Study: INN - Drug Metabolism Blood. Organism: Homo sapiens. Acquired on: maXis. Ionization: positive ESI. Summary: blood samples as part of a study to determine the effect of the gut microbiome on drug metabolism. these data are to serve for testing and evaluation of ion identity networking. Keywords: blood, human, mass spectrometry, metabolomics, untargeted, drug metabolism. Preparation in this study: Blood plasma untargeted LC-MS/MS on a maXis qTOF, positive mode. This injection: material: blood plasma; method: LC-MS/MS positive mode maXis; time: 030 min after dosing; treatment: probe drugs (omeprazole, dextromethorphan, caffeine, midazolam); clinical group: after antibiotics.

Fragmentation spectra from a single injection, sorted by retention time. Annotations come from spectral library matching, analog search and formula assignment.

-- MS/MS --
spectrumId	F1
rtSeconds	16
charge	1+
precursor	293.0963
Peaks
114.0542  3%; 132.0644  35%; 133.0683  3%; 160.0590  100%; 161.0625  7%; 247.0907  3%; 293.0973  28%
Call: Neutral formula C10H16N2O8 ([M+H]+); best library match EDTA, SMILES O=C(O)CN(CCN(CC(=O)O)CC(=O)O)CC(=O)O.
Peak assignments: 114.0542 C5H8NO2+; 132.0644 C5H10NO3+; 160.0590 C6H10NO4+ (*CCN(CC(=O)O)CC(=O)O); 247.0907 C9H15N2O6+; 293.0973 C10H17N2O8+ precursor

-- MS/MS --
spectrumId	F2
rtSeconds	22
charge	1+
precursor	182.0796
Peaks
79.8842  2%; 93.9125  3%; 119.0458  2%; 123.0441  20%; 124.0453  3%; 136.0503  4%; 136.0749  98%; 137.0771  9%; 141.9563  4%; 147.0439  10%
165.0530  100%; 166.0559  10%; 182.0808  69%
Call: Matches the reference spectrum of Tyrosine. Formula C9H11NO3, ion [M+H]+, structure c1(CC(N)C(=O)O)ccc(O)cc1.
Peak assignments: 123.0441 C7H7O2+; 136.0749 C8H10NO+; 147.0439 C9H7O2+; 165.0530 C9H9O3+; 182.0808 C9H12NO3+ precursor

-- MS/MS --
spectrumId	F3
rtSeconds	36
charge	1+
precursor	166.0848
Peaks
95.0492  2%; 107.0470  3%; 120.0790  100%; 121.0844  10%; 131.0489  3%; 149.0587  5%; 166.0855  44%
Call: [M+H]+ of Phenylalanine (C9H11NO2); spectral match. NC(Cc1ccccc1)C(=O)O.
Peak assignments: 120.0790 C8H10N+; 131.0489 C9H7O+; 149.0587 C9H9O2+; 166.0855 C9H12NO2+ precursor

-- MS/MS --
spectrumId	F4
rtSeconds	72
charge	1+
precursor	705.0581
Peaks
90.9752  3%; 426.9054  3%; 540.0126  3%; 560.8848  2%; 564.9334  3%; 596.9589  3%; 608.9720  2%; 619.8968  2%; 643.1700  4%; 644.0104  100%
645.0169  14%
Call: Best formula C20H22FN4O21P as [M+H]+; not identified further.

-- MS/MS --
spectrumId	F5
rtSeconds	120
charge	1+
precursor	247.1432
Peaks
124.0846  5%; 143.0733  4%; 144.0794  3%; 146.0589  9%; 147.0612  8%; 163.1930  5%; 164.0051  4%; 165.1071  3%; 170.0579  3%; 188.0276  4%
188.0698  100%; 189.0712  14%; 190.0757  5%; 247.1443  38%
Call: The ion is C14H19N2O2+.
Peak assignments: 146.0589 C9H8NO+; 188.0698 C11H10NO2+; 247.1443 C14H19N2O2+ precursor

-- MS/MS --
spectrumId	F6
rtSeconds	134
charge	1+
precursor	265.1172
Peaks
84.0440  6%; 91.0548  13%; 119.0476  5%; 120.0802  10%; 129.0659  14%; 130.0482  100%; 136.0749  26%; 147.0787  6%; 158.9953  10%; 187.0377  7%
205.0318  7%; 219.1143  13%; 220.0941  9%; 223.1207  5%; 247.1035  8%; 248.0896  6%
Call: [M+H]+ of C13H16N2O4. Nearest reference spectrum Phenylacetylglutamine, O=C(N)CCC(NC(=O)Cc1ccccc1)C(=O)O; the fit is partial, so an isomer is as likely.
Peak assignments: 84.0440 C4H6NO+; 91.0548 C7H7+; 129.0659 C5H9N2O2+; 130.0482 C5H8NO3+; 136.0749 C8H10NO+; 147.0787 C10H11O+; 248.0896 C13H14NO4+

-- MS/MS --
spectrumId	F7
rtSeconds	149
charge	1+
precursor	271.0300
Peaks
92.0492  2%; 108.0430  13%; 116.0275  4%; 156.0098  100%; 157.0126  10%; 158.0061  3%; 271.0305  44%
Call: [M+H]+, C9H10N4O2S2, c1(C)nnc(NS(=O)(=O)c2ccc(N)cc2)s1, sulfamethizole [level 2].
Peak assignments: 92.0492 C6H6N+ (*c1ccc(N)cc1); 116.0275 C3H6N3S+; 271.0305 C9H11N4O2S2+ precursor

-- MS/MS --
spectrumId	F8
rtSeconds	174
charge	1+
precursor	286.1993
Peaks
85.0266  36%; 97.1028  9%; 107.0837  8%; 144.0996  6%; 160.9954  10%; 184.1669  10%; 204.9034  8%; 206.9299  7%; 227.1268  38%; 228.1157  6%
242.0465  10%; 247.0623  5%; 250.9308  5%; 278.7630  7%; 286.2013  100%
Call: The ion is C15H28NO4+.
Peak assignments: 85.0266 C4H5O2+; 97.1028 C7H13+; 107.0837 C8H11+; 227.1268 C12H19O4+; 286.2013 C15H28NO4+ precursor

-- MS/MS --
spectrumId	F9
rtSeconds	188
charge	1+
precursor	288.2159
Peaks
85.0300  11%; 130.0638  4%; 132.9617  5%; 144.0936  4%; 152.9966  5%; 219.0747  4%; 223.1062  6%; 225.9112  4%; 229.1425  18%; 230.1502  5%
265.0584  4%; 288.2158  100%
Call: The ion is C15H30NO4+.
Peak assignments: 85.0300 C4H5O2+; 130.0638 C9H8N+; 229.1425 C12H21O4+; 288.2158 C15H30NO4+ precursor

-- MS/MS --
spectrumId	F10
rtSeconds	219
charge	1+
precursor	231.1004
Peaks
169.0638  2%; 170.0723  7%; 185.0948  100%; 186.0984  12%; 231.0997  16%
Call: Ion C14H15O3+, likely [M+H]+ of C14H14O3; structure open.
Peak assignments: 185.0948 C13H13O+; 231.0997 C14H15O3+ precursor

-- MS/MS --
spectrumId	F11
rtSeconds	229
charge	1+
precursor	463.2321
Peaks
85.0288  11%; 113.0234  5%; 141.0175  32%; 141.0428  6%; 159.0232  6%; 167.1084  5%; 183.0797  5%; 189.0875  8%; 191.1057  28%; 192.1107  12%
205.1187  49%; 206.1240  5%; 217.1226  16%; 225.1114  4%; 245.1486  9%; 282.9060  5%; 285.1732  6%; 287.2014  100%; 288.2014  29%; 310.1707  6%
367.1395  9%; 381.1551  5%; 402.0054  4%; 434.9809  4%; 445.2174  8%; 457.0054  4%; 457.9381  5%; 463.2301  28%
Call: The ion is C25H35O8+.
Peak assignments: 85.0288 C4H5O2+; 113.0234 C5H5O3+; 141.0175 C6H5O4+; 167.1084 C10H15O2+; 183.0797 C13H11O+; 191.1057 C12H15O2+; 217.1226 C14H17O2+; 225.1114 C12H17O4+; 287.2014 C19H27O2+; 367.1395 C18H23O8+; 381.1551 C19H25O8+; 445.2174 C25H33O7+; 463.2301 C25H35O8+ precursor

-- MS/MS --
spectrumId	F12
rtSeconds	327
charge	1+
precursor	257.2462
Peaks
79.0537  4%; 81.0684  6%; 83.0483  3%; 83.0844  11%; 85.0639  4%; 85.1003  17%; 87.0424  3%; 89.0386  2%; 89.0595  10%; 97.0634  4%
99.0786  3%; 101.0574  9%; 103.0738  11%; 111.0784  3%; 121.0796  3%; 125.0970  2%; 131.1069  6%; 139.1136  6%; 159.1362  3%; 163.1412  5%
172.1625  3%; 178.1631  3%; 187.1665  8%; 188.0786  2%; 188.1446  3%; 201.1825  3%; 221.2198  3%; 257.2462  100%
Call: The ion is C16H33O2+. Class: Fatty Acyls.
Peak assignments: 79.0537 C6H7+; 81.0684 C6H9+; 83.0483 C5H7O+; 83.0844 C6H11+; 85.0639 C5H9O+; 85.1003 C6H13+; 87.0424 C4H7O2+; 97.0634 C6H9O+; 99.0786 C6H11O+; 103.0738 C5H11O2+; 125.0970 C8H13O+; 131.1069 C7H15O2+; 139.1136 C9H15O+; 159.1362 C9H19O2+; 257.2462 C16H33O2+ precursor
Chance of each structure for C16H32O2 [M+H]+: Methyl pentadecanoate, CCCCCCCCCCCCCCC(=O)OC (14%); Palmitic acid, CCCCCCCCCCCCCCCC(=O)O (6%); none of these (80%)

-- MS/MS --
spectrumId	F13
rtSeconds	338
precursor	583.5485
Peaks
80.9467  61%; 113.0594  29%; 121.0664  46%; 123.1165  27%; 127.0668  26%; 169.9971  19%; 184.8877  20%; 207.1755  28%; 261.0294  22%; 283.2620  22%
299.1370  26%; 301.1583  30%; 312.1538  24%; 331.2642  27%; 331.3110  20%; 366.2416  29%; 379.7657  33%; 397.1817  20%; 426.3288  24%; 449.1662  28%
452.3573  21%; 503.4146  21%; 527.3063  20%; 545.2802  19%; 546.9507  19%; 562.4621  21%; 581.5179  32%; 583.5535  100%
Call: No annotation.

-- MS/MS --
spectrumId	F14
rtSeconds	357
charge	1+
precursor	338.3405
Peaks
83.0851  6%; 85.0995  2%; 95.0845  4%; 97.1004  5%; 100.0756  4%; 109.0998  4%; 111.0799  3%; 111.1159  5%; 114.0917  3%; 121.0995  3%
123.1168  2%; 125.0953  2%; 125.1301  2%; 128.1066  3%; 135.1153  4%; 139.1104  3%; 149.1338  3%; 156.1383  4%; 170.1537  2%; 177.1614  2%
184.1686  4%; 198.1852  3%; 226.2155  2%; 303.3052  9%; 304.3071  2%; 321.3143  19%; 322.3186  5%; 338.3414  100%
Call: Lipid FA 22:1 amide (C22H43NO, [M+H]+), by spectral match.
Peak assignments: 83.0851 C6H11+; 85.0995 C6H13+; 95.0845 C7H11+; 97.1004 C7H13+; 100.0756 C5H10NO+; 109.0998 C8H13+; 111.0799 C7H11O+; 111.1159 C8H15+; 114.0917 C6H12NO+; 121.0995 C9H13+; 123.1168 C9H15+; 125.0953 C8H13O+; 128.1066 C7H14NO+; 135.1153 C10H15+; 139.1104 C9H15O+; 149.1338 C11H17+; 156.1383 C9H18NO+; 170.1537 C10H20NO+; 184.1686 C11H22NO+; 198.1852 C12H24NO+; 226.2155 C14H28NO+; 303.3052 C22H39+; 321.3143 C22H41O+; 338.3414 C22H44NO+ precursor
